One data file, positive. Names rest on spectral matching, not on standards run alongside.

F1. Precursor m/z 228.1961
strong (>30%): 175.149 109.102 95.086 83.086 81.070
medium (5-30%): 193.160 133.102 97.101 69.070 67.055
Composition C13H26NO2+; not identified further. Likely class: Fatty Acyls. Elutes at 241 s.
Peak assignments: 67.055 C5H7+; 69.070 C5H9+; 81.070 C6H9+; 83.086 C6H11+; 95.086 C7H11+; 97.101 C7H13+; 109.102 C8H13+; 133.102 C10H13+ (C3H13NO2 lost); 175.149 C13H19+ (2 H2O + NH3 lost); 193.160 C13H21O+ (H2O + NH3 lost)

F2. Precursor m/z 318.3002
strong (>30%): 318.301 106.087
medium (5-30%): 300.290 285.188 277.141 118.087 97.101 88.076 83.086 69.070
Ion formula probably C18H40NO3+. Elutes at 250 s.
Peak assignments: 69.070 C5H9+; 83.086 C6H11+; 88.076 C4H10NO+; 97.101 C7H13+; 106.087 C4H12NO2+; 118.087 C5H12NO2+; 300.290 C18H38NO2+ (H2O lost); 318.301 precursor

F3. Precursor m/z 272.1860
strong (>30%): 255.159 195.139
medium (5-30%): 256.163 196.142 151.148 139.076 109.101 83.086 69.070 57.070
Composition C14H26NO4+; not identified further. Elutes at 250 s.
Peak assignments: 57.070 C4H9+; 69.070 C5H9+; 83.086 C6H11+; 109.101 C8H13+; 139.076 C8H11O2+; 151.148 C11H19+; 195.139 C12H19O2+ (C2H7NO2 lost); 255.159 C14H23O4+ (NH3 lost)

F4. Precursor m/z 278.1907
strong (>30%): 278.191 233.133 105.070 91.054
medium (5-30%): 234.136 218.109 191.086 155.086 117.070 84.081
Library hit: Amitriptyline; C20H23N; [M+H]+; CN(C)CCC=C1c2ccccc2CCc2ccccc21. Elutes at 258 s.
Peak assignments: 84.081 C5H10N+; 91.054 C7H7+ benzyl/tropylium; 105.070 C8H9+; 117.070 C9H9+; 155.086 C12H11+; 191.086 C15H11+ (C5H13N lost); 218.109 C17H14+•; 233.133 C18H17+ (C2H7N lost); 278.191 precursor

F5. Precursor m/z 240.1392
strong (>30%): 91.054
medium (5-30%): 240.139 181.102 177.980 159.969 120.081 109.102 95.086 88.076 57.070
Ion C16H18NO+, likely [M+H]+ of C16H17NO; structure open. Elutes at 263 s.
Peak assignments: 57.070 C4H9+; 88.076 C4H10NO+; 91.054 C7H7+; 95.086 C7H11+; 109.102 C8H13+; 120.081 C8H10N+; 181.102 C14H13+ (C2H5NO lost); 240.139 precursor
Chance of each structure for C16H17NO [M+H]+: 0.46 N,N-dibenzylacetamide, CC(=O)N(Cc1ccccc1)Cc1ccccc1; 0.54 something else

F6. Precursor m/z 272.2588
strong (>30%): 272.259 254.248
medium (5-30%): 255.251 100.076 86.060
Ion C16H34NO2+, likely [M+H]+ of C16H33NO2; structure open. Elutes at 266 s.
Peak assignments: 86.060 C4H8NO+; 100.076 C5H10NO+; 254.248 C16H32NO+ (H2O lost); 272.259 precursor
Chance of each structure for C16H33NO2 [M+H]+: 0.11 CCCCCCCCCCCCN1CCOC(O)C1 (in silico); 0.89 something else

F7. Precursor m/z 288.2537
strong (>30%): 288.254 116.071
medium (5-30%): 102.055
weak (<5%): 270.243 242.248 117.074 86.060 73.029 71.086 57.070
Composition C16H34NO3+; not identified further. Elutes at 268 s.
Peak assignments: 57.070 C4H9+; 73.029 C3H5O2+; 102.055 C4H8NO2+; 116.071 C5H10NO2+; 242.248 C15H32NO+ (CH2O2 lost); 270.243 C16H32NO2+ (H2O lost); 288.254 precursor

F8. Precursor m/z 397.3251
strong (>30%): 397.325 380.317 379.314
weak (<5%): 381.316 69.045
Unknown. Elutes at 276 s.

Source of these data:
Mass spectrometer: Q-Exactive
Run type: blank
Title: assorted dataset
